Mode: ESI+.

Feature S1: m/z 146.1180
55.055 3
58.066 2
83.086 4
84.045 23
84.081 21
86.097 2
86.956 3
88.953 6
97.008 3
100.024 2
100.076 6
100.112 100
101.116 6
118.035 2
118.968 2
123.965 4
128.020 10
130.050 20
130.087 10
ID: The ion is C7H16NO2+. Likely class: Carboxylic acids and derivatives. Eluted at 44 s.
Fragment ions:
- m/z 130.087 C6H12NO2+ (loss of CH4)
- m/z 100.112 C6H14N+ (loss of CH2O2)
- m/z 100.076 C5H10NO+ (loss of C2H6O)
- m/z 84.081 C5H10N+ (loss of C2H6O2)
- m/z 84.045 C4H6NO+ (loss of C3H10O)

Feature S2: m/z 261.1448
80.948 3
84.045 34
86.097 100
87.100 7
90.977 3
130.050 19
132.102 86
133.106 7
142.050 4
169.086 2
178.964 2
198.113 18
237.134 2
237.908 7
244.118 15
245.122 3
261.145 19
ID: Level 2: gamma-Glutamylleucine | C11H20N2O5 | [M+H]+ | CC(C)CC(NC(=O)CCC(N)C(=O)O)C(=O)O A positional isomer or stereoisomer could give the same spectrum. (Organic acids and derivatives / Carboxylic acids and derivatives). Eluted at 74 s.
Fragment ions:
- m/z 261.145 C11H21N2O5+ precursor
- m/z 244.118 C11H18NO5+ (loss of NH3)
- m/z 198.113 C10H16NO3+ (loss of CH5NO2)
- m/z 169.086 C9H13O3+ (loss of C2H8N2O2)
- m/z 142.050 C6H8NO3+
- m/z 132.102 C6H14NO2+
- m/z 130.050 C5H8NO3+
- m/z 86.097 C5H12N+
- m/z 84.045 C4H6NO+

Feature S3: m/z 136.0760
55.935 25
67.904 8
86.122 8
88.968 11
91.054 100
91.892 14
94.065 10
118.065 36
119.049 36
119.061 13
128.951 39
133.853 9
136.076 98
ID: The ion is C8H10NO+. May be an in-source fragment. Eluted at 30 s.
Fragment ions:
- m/z 136.076 C8H10NO+ precursor
- m/z 119.049 C8H7O+ (loss of NH3)
- m/z 118.065 C8H8N+ (loss of H2O)
- m/z 94.065 C6H8N+ (loss of C2H2O)
- m/z 91.054 C7H7+ (loss of CH3NO)

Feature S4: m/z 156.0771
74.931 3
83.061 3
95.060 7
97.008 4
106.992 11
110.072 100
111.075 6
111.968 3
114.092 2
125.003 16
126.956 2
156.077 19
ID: [M+H]+ of C6H9N3O2: histidine, NC(Cc1c[nH]cn1)C(=O)O. Likely class: Carboxylic acids and derivatives. Eluted at 29 s.
Fragment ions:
- m/z 156.077 C6H10N3O2+ precursor
- m/z 110.072 C5H8N3+ histidine immonium
- m/z 95.060 C5H7N2+ (loss of CH3NO2)
Chance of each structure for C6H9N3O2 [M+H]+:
- 0.94 histidine, NC(Cc1c[nH]cn1)C(=O)O
- 0.06 none of these

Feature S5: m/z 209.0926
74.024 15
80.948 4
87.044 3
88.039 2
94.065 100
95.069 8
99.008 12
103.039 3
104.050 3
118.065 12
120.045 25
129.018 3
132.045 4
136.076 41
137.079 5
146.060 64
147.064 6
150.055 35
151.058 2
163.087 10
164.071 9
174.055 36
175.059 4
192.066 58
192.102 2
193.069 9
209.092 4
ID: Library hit: Kynurenine; C10H12N2O3; [M+H]+; Nc1ccccc1C(=O)CC(N)C(=O)O. Belongs to Organic oxygen compounds > Organooxygen compounds. Eluted at 33 s.
Fragment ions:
- m/z 209.092 C10H13N2O3+ precursor
- m/z 192.066 C10H10NO3+ (loss of NH3)
- m/z 174.055 C10H8NO2+ (loss of H2O + NH3)
- m/z 164.071 C9H10NO2+ (loss of CH3NO)
- m/z 163.087 C9H11N2O+ (loss of CH2O2)
- m/z 150.055 C8H8NO2+ (loss of C2H5NO)
- m/z 146.060 C9H8NO+ (loss of CH5NO2)
- m/z 136.076 C8H10NO+ from *CC(=O)c1ccccc1N
- m/z 132.045 C8H6NO+ (loss of C2H7NO2)
- m/z 120.045 C7H6NO+ from *C(=O)c1ccccc1N
- m/z 118.065 C8H8N+ (loss of C2H5NO3)
- m/z 104.050 C7H6N+
- m/z 99.008 C4H3O3+
- m/z 94.065 C6H8N+ from *c1ccccc1N
- m/z 88.039 C3H6NO2+
- m/z 74.024 C2H4NO2+

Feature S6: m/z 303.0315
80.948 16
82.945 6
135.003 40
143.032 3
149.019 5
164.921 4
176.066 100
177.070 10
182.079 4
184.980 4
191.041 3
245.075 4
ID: No annotation. Eluted at 21 s.

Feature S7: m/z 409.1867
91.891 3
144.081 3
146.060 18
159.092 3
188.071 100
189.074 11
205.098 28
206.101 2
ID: The ion is C22H25N4O4+. Likely class: Indoles and derivatives. Eluted at 65 s.
Fragment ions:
- m/z 205.098 C11H13N2O2+
- m/z 188.071 C11H10NO2+
- m/z 146.060 C9H8NO+
Chance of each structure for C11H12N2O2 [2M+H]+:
- 0.30 Tryptophan, NC(Cc1c[nH]c2ccccc12)C(=O)O
- 0.70 none of these

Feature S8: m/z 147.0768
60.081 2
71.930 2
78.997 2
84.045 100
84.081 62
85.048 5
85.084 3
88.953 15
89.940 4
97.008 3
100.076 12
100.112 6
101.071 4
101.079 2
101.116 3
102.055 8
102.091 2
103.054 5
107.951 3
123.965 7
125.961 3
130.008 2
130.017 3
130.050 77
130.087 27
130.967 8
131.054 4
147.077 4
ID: [M+H]+ of C5H10N2O3: Glutamine, NC(=O)CCC(N)C(=O)O. Likely class: Carboxylic acids and derivatives. Eluted at 37 s.
Fragment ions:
- m/z 147.077 C5H11N2O3+ precursor
- m/z 130.050 C5H8NO3+ (loss of NH3)
- m/z 102.055 C4H8NO2+ (loss of CH3NO)
- m/z 101.071 C4H9N2O+ (loss of CH2O2)
- m/z 84.045 C4H6NO+ (loss of CH5NO2)
Chance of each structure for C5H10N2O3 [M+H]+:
- 0.95 Glutamine, NC(=O)CCC(N)C(=O)O
- 0.05 none of these

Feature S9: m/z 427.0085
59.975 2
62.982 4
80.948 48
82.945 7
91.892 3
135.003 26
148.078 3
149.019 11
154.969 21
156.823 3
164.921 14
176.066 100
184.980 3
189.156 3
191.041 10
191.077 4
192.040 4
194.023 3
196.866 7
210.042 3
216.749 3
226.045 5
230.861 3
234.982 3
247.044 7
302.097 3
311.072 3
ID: No confident match or formula. Eluted at 22 s.

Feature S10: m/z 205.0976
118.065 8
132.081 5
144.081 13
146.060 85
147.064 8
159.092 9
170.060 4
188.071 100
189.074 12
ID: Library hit: Tryptophan; C11H12N2O2; [M+H]+; NC(Cc1c[nH]c2ccccc12)C(=O)O. The spectrum does not separate it from O=C(O)CNCc1c[nH]c2ccccc12. Belongs to Organoheterocyclic compounds / Indoles and derivatives. Eluted at 63 s.
Fragment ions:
- m/z 188.071 C11H10NO2+ (loss of NH3)
- m/z 170.060 C11H8NO+ (loss of H2O + NH3)
- m/z 159.092 C10H11N2+ (loss of CH2O2)
- m/z 146.060 C9H8NO+ (loss of C2H5NO)
- m/z 144.081 C10H10N+ (loss of CH3NO2)
- m/z 132.081 C9H10N+ (loss of C2H3NO2)
- m/z 118.065 C8H8N+ (loss of C3H5NO2)

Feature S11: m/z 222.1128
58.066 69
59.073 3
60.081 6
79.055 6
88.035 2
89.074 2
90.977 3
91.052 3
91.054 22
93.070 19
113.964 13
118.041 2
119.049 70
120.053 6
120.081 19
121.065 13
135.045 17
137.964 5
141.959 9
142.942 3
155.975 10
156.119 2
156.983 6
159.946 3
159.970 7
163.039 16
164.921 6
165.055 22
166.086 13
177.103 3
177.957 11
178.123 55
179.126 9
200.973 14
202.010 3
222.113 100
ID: The ion is C12H16NO3+. Eluted at 58 s.
Fragment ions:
- m/z 222.113 C12H16NO3+ precursor
- m/z 178.123 C11H16NO+ (loss of CO2)
- m/z 166.086 C9H12NO2+ (loss of C3H4O)
- m/z 165.055 C9H9O3+ (loss of C3H7N)
- m/z 163.039 C9H7O3+ (loss of C3H9N)
- m/z 135.045 C8H7O2+ (loss of C4H9NO)
- m/z 121.065 C8H9O+
- m/z 120.081 C8H10N+
- m/z 119.049 C8H7O+
- m/z 93.070 C7H9+
- m/z 91.054 C7H7+
- m/z 79.055 C6H7+
- m/z 60.081 C3H10N+
- m/z 58.066 C3H8N+

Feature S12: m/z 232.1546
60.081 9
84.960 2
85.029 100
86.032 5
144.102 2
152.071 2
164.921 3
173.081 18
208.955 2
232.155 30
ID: [M+H]+ of CAR 4:0, C11H21NO4; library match, given at the level the spectrum supports. The spectrum gives chain length, not branching or attachment site. Belongs to acylcarnitine. Eluted at 37 s.
Fragment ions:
- m/z 232.155 C11H22NO4+ precursor
- m/z 173.081 C8H13O4+ (loss of C3H9N)
- m/z 144.102 C7H14NO2+ (loss of C4H8O2)
- m/z 85.029 C4H5O2+
- m/z 60.081 C3H10N+

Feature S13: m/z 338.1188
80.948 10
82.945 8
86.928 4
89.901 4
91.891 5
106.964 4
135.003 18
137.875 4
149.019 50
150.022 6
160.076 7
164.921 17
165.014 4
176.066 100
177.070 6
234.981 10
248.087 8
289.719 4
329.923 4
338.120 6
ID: Unassigned. Eluted at 25 s.

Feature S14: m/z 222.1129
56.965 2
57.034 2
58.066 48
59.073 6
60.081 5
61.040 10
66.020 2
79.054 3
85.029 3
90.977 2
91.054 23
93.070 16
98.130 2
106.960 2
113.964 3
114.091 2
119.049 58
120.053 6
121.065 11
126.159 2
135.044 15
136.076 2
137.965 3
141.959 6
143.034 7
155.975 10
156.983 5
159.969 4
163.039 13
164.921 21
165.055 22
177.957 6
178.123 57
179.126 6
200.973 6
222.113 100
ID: The ion is C12H16NO3+. Eluted at 29 s.
Fragment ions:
- m/z 222.113 C12H16NO3+ precursor
- m/z 178.123 C11H16NO+ (loss of CO2)
- m/z 165.055 C9H9O3+ (loss of C3H7N)
- m/z 163.039 C9H7O3+ (loss of C3H9N)
- m/z 136.076 C8H10NO+ (loss of C4H6O2)
- m/z 135.044 C8H7O2+ (loss of C4H9NO)
- m/z 121.065 C8H9O+
- m/z 119.049 C8H7O+
- m/z 93.070 C7H9+
- m/z 91.054 C7H7+
- m/z 85.029 C4H5O2+
- m/z 79.054 C6H7+
- m/z 60.081 C3H10N+
- m/z 58.066 C3H8N+

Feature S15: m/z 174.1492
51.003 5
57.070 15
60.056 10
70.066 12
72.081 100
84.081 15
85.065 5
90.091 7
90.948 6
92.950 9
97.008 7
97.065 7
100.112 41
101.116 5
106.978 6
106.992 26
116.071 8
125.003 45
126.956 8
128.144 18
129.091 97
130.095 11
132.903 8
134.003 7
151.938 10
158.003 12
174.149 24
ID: Ion C9H20NO2+, likely [M+H]+ of C9H19NO2; structure open. Eluted at 73 s.
Fragment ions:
- m/z 174.149 C9H20NO2+ precursor
- m/z 129.091 C7H13O2+ (loss of C2H7N)
- m/z 128.144 C8H18N+ (loss of CH2O2)
- m/z 116.071 C5H10NO2+ (loss of C4H10)
- m/z 100.112 C6H14N+ (loss of C3H6O2)
- m/z 97.065 C6H9O+ (loss of C3H11NO)
- m/z 90.091 C4H12NO+ (loss of C5H8O)
- m/z 85.065 C5H9O+ (loss of C4H11NO)
- m/z 84.081 C5H10N+ (loss of C4H10O2)
- m/z 72.081 C4H10N+
- m/z 70.066 C4H8N+
- m/z 57.070 C4H9+
Chance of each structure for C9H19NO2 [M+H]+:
- 0.09 2-(dimethylamino)ethyl 3-methylbutanoate, CC(C)CC(=O)OCCN(C)C
- 0.05 2-(dimethylamino)ethyl 2-methylbutanoate, CCC(C)C(=O)OCCN(C)C
- 0.04 2-(ethylamino)ethyl 3-methylbutanoate, CCNCCOC(=O)CC(C)C
- 0.04 1-(dimethylamino)ethyl pentanoate, CCCCC(=O)OC(C)N(C)C
- 0.78 none of these

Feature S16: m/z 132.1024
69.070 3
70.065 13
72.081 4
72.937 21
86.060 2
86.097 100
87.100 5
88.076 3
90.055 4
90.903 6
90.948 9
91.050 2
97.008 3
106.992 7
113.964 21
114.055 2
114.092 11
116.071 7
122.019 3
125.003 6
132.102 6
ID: Ion C6H14NO2+, likely [M+H]+ of C6H13NO2; structure open. Likely class: Carboxylic acids and derivatives. Eluted at 54 s.
Fragment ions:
- m/z 132.102 C6H14NO2+ precursor
- m/z 116.071 C5H10NO2+ (loss of CH4)
- m/z 114.092 C6H12NO+ (loss of H2O)
- m/z 86.097 C5H12N+ (loss of CH2O2)
- m/z 72.081 C4H10N+ (loss of C2H4O2)
- m/z 70.065 C4H8N+ (loss of C2H6O2)
Chance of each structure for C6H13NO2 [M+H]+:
- 0.29 Leucine, CC(C)CC(N)C(=O)O
- 0.12 Isoleucine, CCC(C)C(N)C(=O)O
- 0.05 Norleucine, CCCCC(N)C(=O)O
- 0.54 none of these

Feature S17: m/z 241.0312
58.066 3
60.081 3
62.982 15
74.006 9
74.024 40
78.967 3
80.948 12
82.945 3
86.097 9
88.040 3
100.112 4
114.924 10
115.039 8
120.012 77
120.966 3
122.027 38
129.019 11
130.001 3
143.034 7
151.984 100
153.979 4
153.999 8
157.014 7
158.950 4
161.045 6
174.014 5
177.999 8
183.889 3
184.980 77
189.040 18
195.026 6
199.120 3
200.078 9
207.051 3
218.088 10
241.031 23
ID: [M+H]+ of C6H12N2O4S2: Cystine, NC(CSSCC(N)C(=O)O)C(=O)O. Likely class: Carboxylic acids and derivatives. Eluted at 21 s.
Fragment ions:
- m/z 241.031 C6H13N2O4S2+ precursor
- m/z 195.026 C5H11N2O2S2+ (loss of CH2O2)
- m/z 177.999 C5H8NO2S2+ (loss of CH5NO2)
- m/z 153.999 C3H8NO2S2+ (loss of C3H5NO2)
- m/z 151.984 C3H6NO2S2+ (loss of C3H7NO2)
- m/z 143.034 C6H7O4+ (loss of H6N2S2)
- m/z 129.019 C5H5O4+
- m/z 122.027 C3H8NO2S+
- m/z 120.012 C3H6NO2S+
- m/z 115.039 C5H7O3+
- m/z 86.097 C5H12N+
- m/z 74.024 C2H4NO2+
- m/z 74.006 C2H4NS+
Chance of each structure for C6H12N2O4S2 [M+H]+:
- 0.92 Cystine, NC(CSSCC(N)C(=O)O)C(=O)O
- 0.08 none of these

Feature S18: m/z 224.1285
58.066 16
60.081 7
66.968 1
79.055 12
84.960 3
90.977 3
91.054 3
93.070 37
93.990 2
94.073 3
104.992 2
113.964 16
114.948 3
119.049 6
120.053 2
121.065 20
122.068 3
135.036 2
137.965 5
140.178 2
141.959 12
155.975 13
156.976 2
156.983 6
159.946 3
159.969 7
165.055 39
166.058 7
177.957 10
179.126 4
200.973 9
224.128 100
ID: The ion is C12H18NO3+. Eluted at 46 s.
Fragment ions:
- m/z 224.128 C12H18NO3+ precursor
- m/z 165.055 C9H9O3+ (loss of C3H9N)
- m/z 121.065 C8H9O+
- m/z 119.049 C8H7O+
- m/z 93.070 C7H9+
- m/z 91.054 C7H7+
- m/z 79.055 C6H7+
- m/z 60.081 C3H10N+
- m/z 58.066 C3H8N+

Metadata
Organism or sample type: Homo sapiens
Instrument: Q Exactive
Material: serum
Dataset: U19 T1000 Serum Untargeted Metabolomics
Repository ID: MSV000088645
